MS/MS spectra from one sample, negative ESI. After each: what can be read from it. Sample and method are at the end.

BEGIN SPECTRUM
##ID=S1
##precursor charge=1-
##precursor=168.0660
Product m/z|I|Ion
108.045|7|C6H6NO- (loss of C2H4O2)
121.052|8|
122.060|56|C7H8NO- (loss of CH2O2)
138.056|21|C7H8NO2- (loss of CH2O)
150.055|100|C8H8NO2- (loss of H2O)
166.050|27|
168.066|21|precursor
END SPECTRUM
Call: pyridoxine, C8H11NO3, [M-H]-, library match (level 2). SMILES Cc1ncc(CO)c(CO)c1O. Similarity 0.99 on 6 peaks. Elutes at 2.8 min. Collision energy 30.

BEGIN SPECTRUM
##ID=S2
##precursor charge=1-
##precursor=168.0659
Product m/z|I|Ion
58.074|6|
66.898|6|
108.045|8|C6H6NO- (loss of C2H4O2)
122.060|60|C7H8NO- (loss of CH2O2)
138.055|21|C7H8NO2- (loss of CH2O)
150.055|100|C8H8NO2- (loss of H2O)
166.050|26|
168.066|17|precursor
END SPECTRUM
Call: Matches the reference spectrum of pyridoxine. Formula C8H11NO3, ion [M-H]-, structure OCc1c(CO)cnc(C)c1O. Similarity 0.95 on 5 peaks. Elutes at 2.9 min. Collision energy 30.

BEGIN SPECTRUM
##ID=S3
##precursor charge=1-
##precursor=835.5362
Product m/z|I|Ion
78.959|11|O3P-
96.969|2|H2O4P-
152.995|6|C3H6O5P-
223.002|4|
241.012|15|
253.220|7|
255.233|23|C16H31O2-
281.248|23|C18H33O2-
283.264|8|C18H35O2-
391.226|3|
434.060|2|
553.277|4|C25H46O11P-
784.503|2|
835.536|100|precursor
END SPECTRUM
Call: Level 3: PI 16:0_18:1 | C43H81O13P | [M-H]-. Elutes at 2.8 min. Collision energy 30.

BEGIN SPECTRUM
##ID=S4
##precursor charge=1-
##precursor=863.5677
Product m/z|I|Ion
78.959|11|O3P-
95.953|4|
96.970|3|H2O4P-
152.995|5|C3H6O5P-
223.002|3|
241.013|14|
281.248|26|C18H33O2-
283.264|26|C18H35O2-
303.340|3|
320.320|2|
419.259|4|
581.311|5|
772.960|2|
863.568|100|precursor
END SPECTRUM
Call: Lipid: PI 18:0_18:1 (C45H85O13P, [M-H]-). Elutes at 2.9 min. Collision energy 30.

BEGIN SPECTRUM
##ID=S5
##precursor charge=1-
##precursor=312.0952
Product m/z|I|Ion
134.046|100|
209.892|4|
266.089|5|C10H12N5O4- (loss of CH2O2)
END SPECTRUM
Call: Ion formula C11H14N5O6-; adduct and structure open. Elutes at 3.2 min. Collision energy 30.

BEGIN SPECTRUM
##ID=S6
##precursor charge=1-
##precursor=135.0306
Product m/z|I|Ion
52.946|7|
70.901|7|
92.025|100|C4H2N3- (loss of HNCO)
115.020|33|
123.910|7|
135.030|73|precursor
END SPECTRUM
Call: Ion formula C5H3N4O-; adduct and structure open. Elutes at 3.0 min. Collision energy 30.

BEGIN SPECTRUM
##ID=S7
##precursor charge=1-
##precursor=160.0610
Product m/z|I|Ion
70.029|18|C3H4NO- (loss of C3H6O3)
72.045|5|C3H6NO- (loss of C3H4O3)
73.996|4|
74.024|100|C2H4NO2- glycinate
98.024|35|C4H4NO2- (loss of C2H6O2)
116.034|28|C4H6NO3- (loss of C2H4O)
160.062|4|precursor
END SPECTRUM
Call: Level 2: C6H11NO4 | [M-H]- | CC(O)=NC(C(=O)O)C(C)O. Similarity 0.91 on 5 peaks. Elutes at 4.2 min. Collision energy 30.

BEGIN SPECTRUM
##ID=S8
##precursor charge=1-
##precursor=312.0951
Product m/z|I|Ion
134.046|100|
209.888|3|
266.089|7|C10H12N5O4- (loss of CH2O2)
END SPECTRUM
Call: Ion formula C11H14N5O6-; adduct and structure open. Elutes at 3.3 min. Collision energy 30.

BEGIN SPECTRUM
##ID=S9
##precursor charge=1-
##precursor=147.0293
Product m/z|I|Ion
57.034|32|C3H5O- (loss of C2H2O4)
68.996|18|
85.029|55|C4H5O2- (loss of CH2O3)
101.024|30|C4H5O3- (loss of CH2O2)
103.040|34|C4H7O3- (loss of CO2)
129.018|100|C5H5O4- (loss of H2O)
147.029|11|precursor
END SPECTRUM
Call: Ion formula C5H7O5-; adduct and structure open. Likely class: Hydroxy acids and derivatives. Elutes at 4.4 min. Collision energy 30.

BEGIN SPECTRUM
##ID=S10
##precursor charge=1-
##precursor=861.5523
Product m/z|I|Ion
78.959|11|O3P-
96.969|4|H2O4P-
152.995|7|C3H6O5P-
223.001|5|
241.012|15|
279.233|5|C18H31O2-
281.249|53|C18H33O2-
283.265|5|C18H35O2-
307.266|2|
417.243|4|
424.115|2|
560.335|2|
579.295|6|C27H48O11P-
861.552|100|precursor
END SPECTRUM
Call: Level 3: PI 18:1_18:1 | C45H83O13P | [M-H]-. Elutes at 2.7 min. Collision energy 30.

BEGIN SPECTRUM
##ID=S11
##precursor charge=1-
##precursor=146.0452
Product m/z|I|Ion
57.034|25|C3H5O- (loss of C2H3NO3)
85.030|46|C4H5O2- (loss of CH3NO2)
94.893|15|
101.024|26|C4H5O3- (loss of CH3NO)
103.040|31|C4H7O3- (loss of HNCO)
129.019|100|C5H5O4- (loss of NH3)
END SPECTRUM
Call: Ion formula C5H8NO4-; adduct and structure open. Possibly formed in the source. Elutes at 4.5 min. Collision energy 30.

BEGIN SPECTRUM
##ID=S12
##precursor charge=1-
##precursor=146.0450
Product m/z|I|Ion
53.923|25|
58.030|100|C2H4NO- (loss of C3H4O3)
70.938|22|
74.025|58|C2H4NO2- (loss of C3H4O2)
84.045|26|C4H6NO- (loss of CH2O3)
100.039|21|C4H6NO2- (loss of CH2O2)
102.056|77|C4H8NO2- (loss of CO2)
143.012|22|
146.045|63|precursor
END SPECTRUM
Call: Ion formula C5H8NO4-; adduct and structure open. Likely class: Carboxylic acids and derivatives. Possibly formed in the source. Elutes at 4.3 min. Collision energy 30.

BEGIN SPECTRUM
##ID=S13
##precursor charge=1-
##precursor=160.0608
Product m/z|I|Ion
72.045|18|C3H6NO- (loss of C3H4O3)
79.980|9|
82.970|10|
88.040|100|C3H6NO2- (loss of C3H4O2)
106.136|10|
108.877|9|
116.071|20|C5H10NO2- (loss of CO2)
142.876|11|
160.061|82|precursor
END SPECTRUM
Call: Ion formula C6H10NO4-; adduct and structure open. Likely class: Carboxylic acids and derivatives. Elutes at 3.1 min. Collision energy 30.

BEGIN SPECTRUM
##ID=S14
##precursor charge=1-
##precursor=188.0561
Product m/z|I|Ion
58.030|10|C2H4NO- (loss of C5H6O4)
59.014|46|C2H3O2- (loss of C5H7NO3)
61.988|14|
99.925|3|
100.040|6|C4H6NO2- (loss of C3H4O3)
100.077|25|C5H10NO- (loss of C2O4)
102.056|98|C4H8NO2- (loss of C3H2O3)
128.034|100|C5H6NO3- (loss of C2H4O2)
141.867|64|
144.066|30|C6H10NO3- (loss of CO2)
146.045|10|C5H8NO4- (loss of C2H2O)
159.878|47|
170.045|20|C7H8NO4- (loss of H2O)
188.056|26|precursor
END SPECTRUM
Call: Ion formula C7H10NO5-; adduct and structure open. Elutes at 4.6 min. Collision energy 30.

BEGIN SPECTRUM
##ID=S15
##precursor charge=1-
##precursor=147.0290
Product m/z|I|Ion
57.034|41|C3H5O- (loss of C2H2O4)
85.029|48|C4H5O2- (loss of CH2O3)
101.024|46|C4H5O3- (loss of CH2O2)
102.948|17|
103.040|21|C4H7O3- (loss of CO2)
129.019|100|C5H5O4- (loss of H2O)
130.101|15|
END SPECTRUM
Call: Ion formula C5H7O5-; adduct and structure open. Likely class: Hydroxy acids and derivatives. Elutes at 4.6 min. Collision energy 30.

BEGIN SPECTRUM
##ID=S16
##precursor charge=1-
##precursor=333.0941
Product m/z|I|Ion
89.024|100|C3H5O3-
110.024|6|C5H4NO2-
200.056|5|C8H10NO5- (loss of C4H7NO4)
243.063|20|C9H11N2O6- (loss of C3H6O3)
312.989|3|
END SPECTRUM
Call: Ion formula C12H17N2O9-; adduct and structure open. Elutes at 3.1 min. Collision energy 30.

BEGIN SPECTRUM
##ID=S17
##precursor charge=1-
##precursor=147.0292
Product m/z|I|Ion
57.034|36|C3H5O- (loss of C2H2O4)
68.996|7|
85.030|44|C4H5O2- (loss of CH2O3)
90.886|6|
101.024|42|C4H5O3- (loss of CH2O2)
103.040|30|C4H7O3- (loss of CO2)
129.018|100|C5H5O4- (loss of H2O)
147.029|11|precursor
END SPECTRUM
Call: Ion formula C5H7O5-; adduct and structure open. Elutes at 4.5 min. Collision energy 30.

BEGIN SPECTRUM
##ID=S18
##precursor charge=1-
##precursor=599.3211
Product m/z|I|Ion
78.959|6|O3P-
152.995|27|C3H6O5P-
214.236|3|
241.012|18|
283.264|45|C18H35O2-
315.048|7|
419.261|4|C21H39O8- (loss of C6H13O4P)
599.321|100|precursor
END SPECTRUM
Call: lysophosphatidylinositol; LPI 18:0; C27H53O12P; [M-H]-. Elutes at 4.6 min. Collision energy 30.

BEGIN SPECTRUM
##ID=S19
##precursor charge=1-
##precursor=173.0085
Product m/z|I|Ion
61.988|13|
85.029|100|C4H5O2- (loss of C2O4)
104.995|12|
111.008|13|C5H3O3- (loss of CH2O3)
129.019|16|C5H5O4- (loss of CO2)
132.990|17|
152.996|33|
END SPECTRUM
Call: Ion formula C6H5O6-; adduct and structure open. Elutes at 2.8 min. Collision energy 30.

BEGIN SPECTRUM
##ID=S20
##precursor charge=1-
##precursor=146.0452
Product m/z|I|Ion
58.029|63|C2H4NO- (loss of C3H4O3)
74.025|48|C2H4NO2- (loss of C3H4O2)
84.045|39|C4H6NO- (loss of CH2O3)
87.925|62|
102.056|100|C4H8NO2- (loss of CO2)
102.876|39|
102.948|64|
123.944|37|
146.046|50|precursor
END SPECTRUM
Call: Ion formula C5H8NO4-; adduct and structure open. Elutes at 3.9 min. Collision energy 30.

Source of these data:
Acquired on: Thermo Q Exactive HF hybrid Orbitrap
Run details: run type: pooled QC; chromatography: HILIC; XBridge BEH Amide (100 x 2.1mm,2.5um); material: HEK cells
Project: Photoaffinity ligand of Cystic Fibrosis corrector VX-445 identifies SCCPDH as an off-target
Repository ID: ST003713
